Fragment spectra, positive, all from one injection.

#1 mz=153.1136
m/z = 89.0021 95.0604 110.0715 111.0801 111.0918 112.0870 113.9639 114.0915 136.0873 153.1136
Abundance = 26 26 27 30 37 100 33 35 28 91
ann = - [C5H7N2+ (C2H6N2 lost)] [C5H8N3+ (C2H5N lost)] - [C6H11N2+ (CH2N2 lost)] [C5H10N3+ (C2H3N lost)] - - [C7H10N3+ (NH3 lost)] [precursor]
Result: Ion formula C7H13N4+; adduct and structure open. (p = 1.00). Elutes at 6.6 min.

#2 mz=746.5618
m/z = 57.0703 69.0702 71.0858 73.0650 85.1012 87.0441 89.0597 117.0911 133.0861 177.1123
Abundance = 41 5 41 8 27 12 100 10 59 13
ann = [C4H9+] [C5H9+] [C5H11+] [C4H9O+] [C6H13+] [C4H7O2+] [C4H9O2+] [C6H13O2+] [C6H13O3+] [C8H17O4+]
Result: Likely formula C37H76O13 ([M+NH4]+, ion C37H80NO13+). Likely class: Organooxygen compounds. (p = 0.98). Elutes at 5.8 min.
Structure candidates for C37H76O13 [M+NH4]+, most likely first: CCCCCCCCCCCCCOCCOCCOCCOCCOCCOCCOCCOCCOCCOCCOCCOCCO (30%); CC(C)CCCCCCCCCCOCCOCCOCCOCCOCCOCCOCCOCCOCCOCCOCCOCCO (6%); not listed (64%)

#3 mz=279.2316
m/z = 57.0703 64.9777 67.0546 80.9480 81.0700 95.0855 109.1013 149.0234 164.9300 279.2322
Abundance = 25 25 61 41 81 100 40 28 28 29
ann = [C4H9+] - [C5H7+] - [C6H9+] [C7H11+] [C8H13+] - - [precursor]
Result: Ion formula C18H31O2+; adduct and structure open. Likely class: Fatty Acyls. (p = 1.00). Elutes at 5.5 min.

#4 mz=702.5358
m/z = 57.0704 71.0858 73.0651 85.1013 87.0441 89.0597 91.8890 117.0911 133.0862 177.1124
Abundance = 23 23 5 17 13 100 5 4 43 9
ann = [C4H9+] [C5H11+] [C4H9O+] [C6H13+] [C4H7O2+] [C4H9O2+] - [C6H13O2+] [C6H13O3+] [C8H17O4+]
Result: Likely formula C35H72O12 ([M+NH4]+, ion C35H76NO12+). Likely class: Organooxygen compounds. (p = 0.95). Elutes at 6.2 min.
Structure candidates for C35H72O12 [M+NH4]+, most likely first: CCCCCCCCCCCCCOCCOCCOCCOCCOCCOCCOCCOCCOCCOCCOCCO (30%); CC(C)CCCCCCCCCCOCCOCCOCCOCCOCCOCCOCCOCCOCCOCCOCCO (8%); not listed (62%)

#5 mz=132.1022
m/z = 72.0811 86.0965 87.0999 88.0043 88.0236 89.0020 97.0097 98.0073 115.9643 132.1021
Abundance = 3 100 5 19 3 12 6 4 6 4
ann = - [C5H12N+ (CH2O2 lost)] - - - - - - - [precursor]
Result: Likely formula C6H13NO2 ([M+H]+, ion C6H14NO2+). Likely class: Carboxylic acids and derivatives. (p = 0.99). Elutes at 5.2 min.
Structure candidates for C6H13NO2 [M+H]+, most likely first: Leucine, CC(C)CC(N)C(=O)O (13%); Isoleucine, CCC(C)C(N)C(=O)O (6%); Norleucine, CCCCC(N)C(=O)O (4%); not listed (77%)

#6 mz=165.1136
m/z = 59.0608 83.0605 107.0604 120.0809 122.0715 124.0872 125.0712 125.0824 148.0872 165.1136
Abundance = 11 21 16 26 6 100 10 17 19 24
ann = [C2H7N2+] [C4H7N2+ (C4H6N2 lost)] [C6H7N2+ (C2H6N2 lost)] - [C6H8N3+ (C2H5N lost)] [C6H10N3+ (C2H3N lost)] - [C5H9N4+ (C3H4 lost)] [C8H10N3+ (NH3 lost)] [precursor]
Result: Ion formula C8H13N4+; adduct and structure open. (p = 1.00). Elutes at 6.9 min.

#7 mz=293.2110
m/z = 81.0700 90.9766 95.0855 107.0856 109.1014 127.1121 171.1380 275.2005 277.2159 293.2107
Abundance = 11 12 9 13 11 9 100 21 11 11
ann = [C6H9+] - [C7H11+] [C8H11+] [C8H13+] [C8H15O+] [C10H19O2+] [C18H27O2+ (H2O lost)] - [precursor]
Result: Ion formula C18H29O3+; adduct and structure open. (p = 1.00). Elutes at 4.3 min.

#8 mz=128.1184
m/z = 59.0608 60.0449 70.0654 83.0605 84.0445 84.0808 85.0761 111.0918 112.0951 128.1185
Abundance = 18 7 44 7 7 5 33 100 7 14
ann = [C2H7N2+ (C4H7N lost)] - [C4H8N+ (C2H6N2 lost)] [C4H7N2+ (C2H7N lost)] - [C5H10N+ (CH4N2 lost)] [C4H9N2+ (C2H5N lost)] [C6H11N2+ (NH3 lost)] - [precursor]
Result: Ion formula C6H14N3+; adduct and structure open. (p = 1.00). Elutes at 6.9 min.
Structure candidates for C6H13N3 [M+H]+, most likely first: 2-(2-methyl-4,5-dihydroimidazol-1-yl)ethanamine, CC1=NCCN1CCN (10%); not listed (90%)

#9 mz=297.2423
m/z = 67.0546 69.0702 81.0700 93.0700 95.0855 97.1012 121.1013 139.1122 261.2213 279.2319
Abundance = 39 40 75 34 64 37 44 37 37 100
ann = [C5H7+] [C5H9+] [C6H9+] [C7H9+] [C7H11+] [C7H13+] [C9H13+] [C9H15O+] [C18H29O+ (2 H2O lost)] [C18H31O2+ (H2O lost)]
Result: Ion formula C18H33O3+; adduct and structure open. (p = 1.00). Elutes at 5.1 min.

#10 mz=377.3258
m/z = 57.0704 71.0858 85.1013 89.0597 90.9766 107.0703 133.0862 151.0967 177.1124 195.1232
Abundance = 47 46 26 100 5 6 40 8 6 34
ann = [C4H9+] [C5H11+] [C6H13+] - - [C4H11O3+] - [C6H15O4+] - [C8H19O5+]
Result: Ion formula C21H45O5+; adduct and structure open. Likely class: Organooxygen compounds. (p = 1.00). Elutes at 6.2 min.

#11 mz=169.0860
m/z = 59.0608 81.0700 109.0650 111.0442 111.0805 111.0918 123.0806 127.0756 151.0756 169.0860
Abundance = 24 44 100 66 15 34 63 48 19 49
ann = - [C6H9+ (C3H4O3 lost)] [C7H9O+ (C2H4O2 lost)] [C6H7O2+ (C3H6O lost)] [C7H11O+ (C2H2O2 lost)] - [C8H11O+ (CH2O2 lost)] [C7H11O2+ (C2H2O lost)] [C9H11O2+ (H2O lost)] [precursor]
Result: Ion formula C9H13O3+; adduct and structure open. (p = 1.00). Elutes at 6.7 min.

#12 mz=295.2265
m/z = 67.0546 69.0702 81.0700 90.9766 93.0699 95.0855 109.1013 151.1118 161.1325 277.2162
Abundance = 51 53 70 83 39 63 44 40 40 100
ann = [C5H7+] [C5H9+] [C6H9+] - [C7H9+] [C7H11+] [C8H13+] [C10H15O+] [C12H17+] [C18H29O2+ (H2O lost)]
Result: Likely formula C18H30O3 ([M+H]+, ion C18H31O3+). (p = 0.82). Elutes at 5.7 min.

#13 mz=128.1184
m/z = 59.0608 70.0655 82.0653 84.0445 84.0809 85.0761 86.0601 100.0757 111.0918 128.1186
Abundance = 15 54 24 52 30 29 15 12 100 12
ann = [C2H7N2+ (C4H7N lost)] [C4H8N+ (C2H6N2 lost)] [C5H8N+ (CH6N2 lost)] - [C5H10N+ (CH4N2 lost)] [C4H9N2+ (C2H5N lost)] - - [C6H11N2+ (NH3 lost)] [precursor]
Result: Ion formula C6H14N3+; adduct and structure open. (p = 1.00). Elutes at 6.5 min.

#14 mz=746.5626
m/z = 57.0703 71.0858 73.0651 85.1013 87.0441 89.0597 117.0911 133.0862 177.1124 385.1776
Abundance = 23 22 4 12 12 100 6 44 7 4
ann = [C4H9+] [C5H11+] [C4H9O+] [C6H13+] [C4H7O2+] [C4H9O2+] [C6H13O2+] [C6H13O3+] [C8H17O4+] -
Result: Likely formula C37H76O13 ([M+NH4]+, ion C37H80NO13+). Likely class: Organooxygen compounds. (p = 0.97). Elutes at 6.2 min.
Structure candidates for C37H76O13 [M+NH4]+, most likely first: CCCCCCCCCCCCCOCCOCCOCCOCCOCCOCCOCCOCCOCCOCCOCCOCCO (30%); CC(C)CCCCCCCCCCOCCOCCOCCOCCOCCOCCOCCOCCOCCOCCOCCOCCO (6%); not listed (64%)

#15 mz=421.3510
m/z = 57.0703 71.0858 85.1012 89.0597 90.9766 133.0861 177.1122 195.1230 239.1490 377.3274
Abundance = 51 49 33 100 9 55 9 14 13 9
ann = [C4H9+] [C5H11+] [C6H13+] - - - - [C8H19O5+] [C10H23O6+] [C21H45O5+ (C2H4O lost)]
Result: Likely formula C23H48O6 ([M+H]+, ion C23H49O6+). Likely class: Organooxygen compounds. (p = 0.99). Elutes at 6.1 min.
Structure candidates for C23H48O6 [M+H]+, most likely first: 2-[2-[2-[2-(2-tridecoxyethoxy)ethoxy]ethoxy]ethoxy]ethanol, CCCCCCCCCCCCCOCCOCCOCCOCCOCCO (48%); not listed (52%)

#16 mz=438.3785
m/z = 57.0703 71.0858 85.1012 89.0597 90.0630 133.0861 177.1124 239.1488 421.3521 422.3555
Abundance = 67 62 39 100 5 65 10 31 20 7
ann = [C4H9+] [C5H11+] [C6H13+] - - - - [C10H23O6+] [C23H49O6+ (NH3 lost)] -
Result: Likely formula C23H48O6 ([M+NH4]+, ion C23H52NO6+). Likely class: Organooxygen compounds. (p = 0.98). Elutes at 6.0 min.
Structure candidates for C23H48O6 [M+NH4]+, most likely first: 2-[2-[2-[2-(2-tridecoxyethoxy)ethoxy]ethoxy]ethoxy]ethanol, CCCCCCCCCCCCCOCCOCCOCCOCCOCCO (30%); not listed (70%)

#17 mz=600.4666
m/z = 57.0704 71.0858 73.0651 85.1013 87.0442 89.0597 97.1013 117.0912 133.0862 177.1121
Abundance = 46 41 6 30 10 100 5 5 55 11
ann = [C4H9+] [C5H11+] [C4H9O+] [C6H13+] [C4H7O2+] [C4H9O2+] [C7H13+] [C6H13O2+] [C6H13O3+] [C8H17O4+]
Result: [M+NH4]+ of Polidocanol (C30H62O10); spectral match. CCCCCCCCCCCCOCCOCCOCCOCCOCCOCCOCCOCCOCCO Chain, branch and double-bond positions are not determined. (Organic oxygen compounds > Organooxygen compounds). Elutes at 5.6 min.

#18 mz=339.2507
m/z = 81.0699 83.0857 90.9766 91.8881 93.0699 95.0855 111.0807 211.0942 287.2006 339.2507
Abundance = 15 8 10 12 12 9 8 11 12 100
ann = [C6H9+] [C6H11+] - - [C7H9+] [C7H11+] [C7H11O+] [C9H16NaO4+] - [precursor]
Result: Likely formula C18H36O4 ([M+Na]+, ion C18H36NaO4+). Likely class: Fatty Acyls. This ion alone may not settle the call. (p = 0.91). Elutes at 4.6 min.

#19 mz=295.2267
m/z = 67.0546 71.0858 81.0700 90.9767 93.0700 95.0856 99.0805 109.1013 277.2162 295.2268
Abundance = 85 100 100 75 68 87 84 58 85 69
ann = [C5H7+] [C5H11+] [C6H9+] - [C7H9+] [C7H11+] [C6H11O+] [C8H13+] [C18H29O2+ (H2O lost)] [precursor]
Result: Ion formula C18H31O3+; adduct and structure open. (p = 1.00). Elutes at 4.9 min.

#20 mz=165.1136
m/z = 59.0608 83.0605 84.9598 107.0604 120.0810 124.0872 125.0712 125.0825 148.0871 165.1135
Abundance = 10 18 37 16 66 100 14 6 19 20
ann = [C2H7N2+] [C4H7N2+ (C4H6N2 lost)] - [C6H7N2+ (C2H6N2 lost)] - [C6H10N3+ (C2H3N lost)] - [C5H9N4+ (C3H4 lost)] [C8H10N3+ (NH3 lost)] [precursor]
Result: Ion formula C8H13N4+; adduct and structure open. (p = 1.00). Elutes at 6.5 min.

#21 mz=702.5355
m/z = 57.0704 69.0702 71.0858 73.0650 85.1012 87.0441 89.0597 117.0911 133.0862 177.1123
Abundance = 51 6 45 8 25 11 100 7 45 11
ann = [C4H9+] [C5H9+] [C5H11+] [C4H9O+] [C6H13+] [C4H7O2+] [C4H9O2+] [C6H13O2+] [C6H13O3+] [C8H17O4+]
Result: Likely formula C35H72O12 ([M+NH4]+, ion C35H76NO12+). Likely class: Organooxygen compounds. (p = 0.96). Elutes at 5.9 min.
Structure candidates for C35H72O12 [M+NH4]+, most likely first: CCCCCCCCCCCCCOCCOCCOCCOCCOCCOCCOCCOCCOCCOCCOCCO (30%); CC(C)CCCCCCCCCCOCCOCCOCCOCCOCCOCCOCCOCCOCCOCCOCCO (8%); not listed (62%)

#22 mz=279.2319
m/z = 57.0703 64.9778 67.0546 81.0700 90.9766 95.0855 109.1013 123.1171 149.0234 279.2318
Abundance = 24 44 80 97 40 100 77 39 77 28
ann = [C4H9+] - [C5H7+] [C6H9+] - [C7H11+] [C8H13+] [C9H15+] - [precursor]
Result: Ion formula C18H31O2+; adduct and structure open. Likely class: Fatty Acyls. Possibly formed in the source. (p = 1.00). Elutes at 6.4 min.

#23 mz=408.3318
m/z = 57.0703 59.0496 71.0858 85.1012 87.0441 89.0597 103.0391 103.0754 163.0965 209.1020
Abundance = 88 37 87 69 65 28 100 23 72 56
ann = [C4H9+] [C3H7O+] [C5H11+] [C6H13+] [C4H7O2+] - [C4H7O3+] [C5H11O2+] [C7H15O4+] [C8H17O6+]
Result: Likely formula C21H42O6 ([M+NH4]+, ion C21H46NO6+). Likely class: Carboxylic acids and derivatives. (p = 0.98). Elutes at 6.1 min.
Structure candidates for C21H42O6 [M+NH4]+, most likely first: 2-[2-[2-(2-tridecoxyethoxy)ethoxy]ethoxy]acetic acid, CCCCCCCCCCCCCOCCOCCOCCOCC(=O)O (30%); not listed (70%)

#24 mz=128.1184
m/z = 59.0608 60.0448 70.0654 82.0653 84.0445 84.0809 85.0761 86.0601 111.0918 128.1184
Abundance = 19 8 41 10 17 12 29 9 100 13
ann = [C2H7N2+ (C4H7N lost)] - [C4H8N+ (C2H6N2 lost)] [C5H8N+ (CH6N2 lost)] - [C5H10N+ (CH4N2 lost)] [C4H9N2+ (C2H5N lost)] - [C6H11N2+ (NH3 lost)] [precursor]
Result: Ion formula C6H14N3+; adduct and structure open. (p = 1.00). Elutes at 6.7 min.
Structure candidates for C6H13N3 [M+H]+, most likely first: 2-(2-methyl-4,5-dihydroimidazol-1-yl)ethanamine, CC1=NCCN1CCN (10%); not listed (90%)

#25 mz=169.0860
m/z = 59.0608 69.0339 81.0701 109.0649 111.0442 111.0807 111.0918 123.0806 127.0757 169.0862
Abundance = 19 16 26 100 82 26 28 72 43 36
ann = - [C4H5O+] [C6H9+ (C3H4O3 lost)] [C7H9O+ (C2H4O2 lost)] [C6H7O2+ (C3H6O lost)] [C7H11O+ (C2H2O2 lost)] - [C8H11O+ (CH2O2 lost)] [C7H11O2+ (C2H2O lost)] [precursor]
Result: Likely formula C9H12O3 ([M+H]+, ion C9H13O3+). (p = 0.92). Elutes at 6.5 min.
Structure candidates for C9H12O3 [M+H]+, most likely first: 3,5-dimethyl-5-(2-oxopropyl)furan-2-one, CC(=O)CC1(C)C=C(C)C(=O)O1 (11%); 3-methyl-2-(3-oxobutyl)-2H-furan-5-one, CC(=O)CCC1OC(=O)C=C1C (9%); 2-(3-oxobutyl)cyclopentane-1,3-dione, CC(=O)CCC1C(=O)CCC1=O (4%); CC(=O)CCC1=C(C)COC1=O (in silico) (4%); not listed (72%)

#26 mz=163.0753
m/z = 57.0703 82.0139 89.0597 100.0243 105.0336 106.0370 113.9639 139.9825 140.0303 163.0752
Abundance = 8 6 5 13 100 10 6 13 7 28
ann = - - - - [C7H5O+ (C3H6O lost)] - - - - [precursor]
Result: Ion formula C10H11O2+; adduct and structure open. (p = 0.94). Elutes at 4.3 min.
Structure candidates, most likely first: 3-hydroxypropyl benzoate, O=C(OCCCO)c1ccccc1 as [M+H-H2O]+ (5%); Benzoylacetone, CC(=O)CC(=O)c1ccccc1 as [M+H]+ (5%); Allyl benzoate, C=CCOC(=O)c1ccccc1 as [M+H]+ (4%); not listed (86%)

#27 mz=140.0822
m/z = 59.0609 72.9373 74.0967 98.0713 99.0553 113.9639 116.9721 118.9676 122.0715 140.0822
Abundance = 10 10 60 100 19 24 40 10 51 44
ann = [C2H7N2+ (C4H3NO lost)] - - [C4H8N3+ (C2H2O lost)] [C4H7N2O+ (C2H3N lost)] - - - [C6H8N3+ (H2O lost)] [precursor]
Result: Likely formula C6H9N3O ([M+H]+, ion C6H10N3O+). (p = 0.91). Elutes at 6.8 min.

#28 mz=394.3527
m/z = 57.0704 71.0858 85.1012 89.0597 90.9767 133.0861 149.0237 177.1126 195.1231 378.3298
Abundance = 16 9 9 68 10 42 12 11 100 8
ann = [C4H9+] [C5H11+] [C6H13+] - - - - - [C8H19O5+] -
Result: Likely formula C21H44O5 ([M+NH4]+, ion C21H48NO5+). Likely class: Organooxygen compounds. (p = 0.95). Elutes at 6.5 min.
Structure candidates for C21H44O5 [M+NH4]+, most likely first: 2-[2-[2-(2-tridecoxyethoxy)ethoxy]ethoxy]ethanol, CCCCCCCCCCCCCOCCOCCOCCOCCO (30%); 2-[2-[2-[2-(11-methyldodecoxy)ethoxy]ethoxy]ethoxy]ethanol, CC(C)CCCCCCCCCCOCCOCCOCCOCCO (5%); not listed (65%)

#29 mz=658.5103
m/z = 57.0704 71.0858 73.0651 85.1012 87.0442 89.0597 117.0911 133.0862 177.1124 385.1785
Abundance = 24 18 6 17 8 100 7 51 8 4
ann = [C4H9+] [C5H11+] [C4H9O+] [C6H13+] [C4H7O2+] [C4H9O2+] [C6H13O2+] [C6H13O3+] [C8H17O4+] -
Result: Likely formula C33H68O11 ([M+NH4]+, ion C33H72NO11+). Likely class: Organooxygen compounds. (p = 0.94). Elutes at 6.3 min.
Structure candidates for C33H68O11 [M+NH4]+, most likely first: C13-Alcohol-10-ethoxylate, CCCCCCCCCCCCCOCCOCCOCCOCCOCCOCCOCCOCCOCCOCCO (52%); CC(C)CCCCCCCCCCOCCOCCOCCOCCOCCOCCOCCOCCOCCOCCO (5%); not listed (43%)

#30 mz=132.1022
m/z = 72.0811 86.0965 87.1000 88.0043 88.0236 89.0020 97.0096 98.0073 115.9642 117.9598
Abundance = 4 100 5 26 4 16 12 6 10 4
ann = - [C5H12N+ (CH2O2 lost)] - - - - - - - -
Result: Likely formula C6H13NO2 ([M+H]+, ion C6H14NO2+). Likely class: Carboxylic acids and derivatives. (p = 0.98). Elutes at 5.3 min.
Structure candidates for C6H13NO2 [M+H]+, most likely first: Leucine, CC(C)CC(N)C(=O)O (13%); Isoleucine, CCC(C)C(N)C(=O)O (6%); Norleucine, CCCCC(N)C(=O)O (4%); not listed (77%)

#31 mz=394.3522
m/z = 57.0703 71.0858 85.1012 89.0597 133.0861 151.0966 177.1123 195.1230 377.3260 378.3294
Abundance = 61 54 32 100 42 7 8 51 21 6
ann = [C4H9+] [C5H11+] [C6H13+] - - [C6H15O4+] - [C8H19O5+] [C21H45O5+ (NH3 lost)] -
Result: Likely formula C21H44O5 ([M+NH4]+, ion C21H48NO5+). Likely class: Organooxygen compounds. (p = 0.99). Elutes at 6.2 min.
Structure candidates for C21H44O5 [M+NH4]+, most likely first: 2-[2-[2-(2-tridecoxyethoxy)ethoxy]ethoxy]ethanol, CCCCCCCCCCCCCOCCOCCOCCOCCO (30%); 2-[2-[2-[2-(11-methyldodecoxy)ethoxy]ethoxy]ethoxy]ethanol, CC(C)CCCCCCCCCCOCCOCCOCCOCCO (5%); not listed (65%)

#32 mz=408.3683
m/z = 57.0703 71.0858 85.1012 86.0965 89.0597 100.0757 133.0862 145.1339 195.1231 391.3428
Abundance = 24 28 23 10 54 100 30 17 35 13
ann = [C4H9+] [C5H11+] [C6H13+] - - - - - [C8H19O5+] [C22H47O5+ (NH3 lost)]
Result: Ion formula C22H50NO5+; adduct and structure open. Likely class: Organooxygen compounds. (p = 0.99). Elutes at 6.5 min.

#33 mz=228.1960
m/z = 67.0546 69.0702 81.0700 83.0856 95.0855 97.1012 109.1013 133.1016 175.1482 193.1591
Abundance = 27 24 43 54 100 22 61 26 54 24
ann = [C5H7+] [C5H9+] [C6H9+] [C6H11+] [C7H11+] [C7H13+] [C8H13+] [C10H13+ (C3H13NO2 lost)] [C13H19+ (2 H2O + NH3 lost)] [C13H21O+ (H2O + NH3 lost)]
Result: Ion formula C13H26NO2+; adduct and structure open. Likely class: Fatty Acyls. (p = 1.00). Elutes at 4.3 min.

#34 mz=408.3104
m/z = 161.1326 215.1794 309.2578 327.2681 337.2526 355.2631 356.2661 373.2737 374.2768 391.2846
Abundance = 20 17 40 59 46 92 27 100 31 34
ann = [C12H17+] [C16H23+] [C23H33+ (CH9NO4 lost)] [C23H35O+ (CH7NO3 lost)] [C24H33O+ (H9NO3 lost)] [C24H35O2+ (2 H2O + NH3 lost)] - [C24H37O3+ (H2O + NH3 lost)] - [C24H39O4+ (NH3 lost)]
Result: Ion formula C24H42NO4+; adduct and structure open. Likely class: Steroids and steroid derivatives. (p = 1.00). Elutes at 4.5 min.

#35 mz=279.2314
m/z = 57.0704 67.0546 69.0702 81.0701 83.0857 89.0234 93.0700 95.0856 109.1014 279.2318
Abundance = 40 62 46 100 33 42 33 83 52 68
ann = [C4H9+] [C5H7+] [C5H9+] [C6H9+] [C6H11+] - [C7H9+] [C7H11+] [C8H13+] [precursor]
Result: Ion formula C18H31O2+; adduct and structure open. Likely class: Fatty Acyls. (p = 1.00). Elutes at 5.1 min.

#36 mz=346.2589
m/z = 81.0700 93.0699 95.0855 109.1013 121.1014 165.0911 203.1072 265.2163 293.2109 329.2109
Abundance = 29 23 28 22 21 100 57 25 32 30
ann = [C6H9+] [C7H9+] [C7H11+] [C8H13+] [C9H13+] [C10H13O2+] - [C17H29O2+ (CH7NO3 lost)] [C18H29O3+ (2 H2O + NH3 lost)] -
Result: Likely formula C18H32O5 ([M+NH4]+, ion C18H36NO5+). (p = 0.99). Elutes at 4.8 min.

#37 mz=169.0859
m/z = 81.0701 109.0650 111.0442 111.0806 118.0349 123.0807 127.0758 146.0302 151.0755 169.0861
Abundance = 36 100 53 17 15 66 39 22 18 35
ann = [C6H9+ (C3H4O3 lost)] [C7H9O+ (C2H4O2 lost)] [C6H7O2+ (C3H6O lost)] [C7H11O+ (C2H2O2 lost)] - [C8H11O+ (CH2O2 lost)] [C7H11O2+ (C2H2O lost)] - [C9H11O2+ (H2O lost)] [precursor]
Result: Likely formula C9H12O3 ([M+H]+, ion C9H13O3+). (p = 0.93). Elutes at 6.3 min.
Structure candidates for C9H12O3 [M+H]+, most likely first: 3,5-dimethyl-5-(2-oxopropyl)furan-2-one, CC(=O)CC1(C)C=C(C)C(=O)O1 (11%); 3-methyl-2-(3-oxobutyl)-2H-furan-5-one, CC(=O)CCC1OC(=O)C=C1C (9%); 2-(3-oxobutyl)cyclopentane-1,3-dione, CC(=O)CCC1C(=O)CCC1=O (4%); CC(=O)CCC1=C(C)COC1=O (in silico) (4%); not listed (72%)

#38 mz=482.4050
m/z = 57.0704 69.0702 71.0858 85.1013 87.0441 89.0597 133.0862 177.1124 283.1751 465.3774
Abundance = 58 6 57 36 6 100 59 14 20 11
ann = [C4H9+] [C5H9+] [C5H11+] [C6H13+] [C4H7O2+] - - - [C12H27O7+] [C25H53O7+ (NH3 lost)]
Result: Likely formula C25H52O7 ([M+NH4]+, ion C25H56NO7+). Likely class: Organooxygen compounds. (p = 1.00). Elutes at 5.9 min.
Structure candidates for C25H52O7 [M+NH4]+, most likely first: CCCCCCCCCCCCCOCCOCCOCCOCCOCCOCCO (30%); CC(C)CCCCCCCCCCOCCOCCOCCOCCOCCOCCO (11%); not listed (59%)
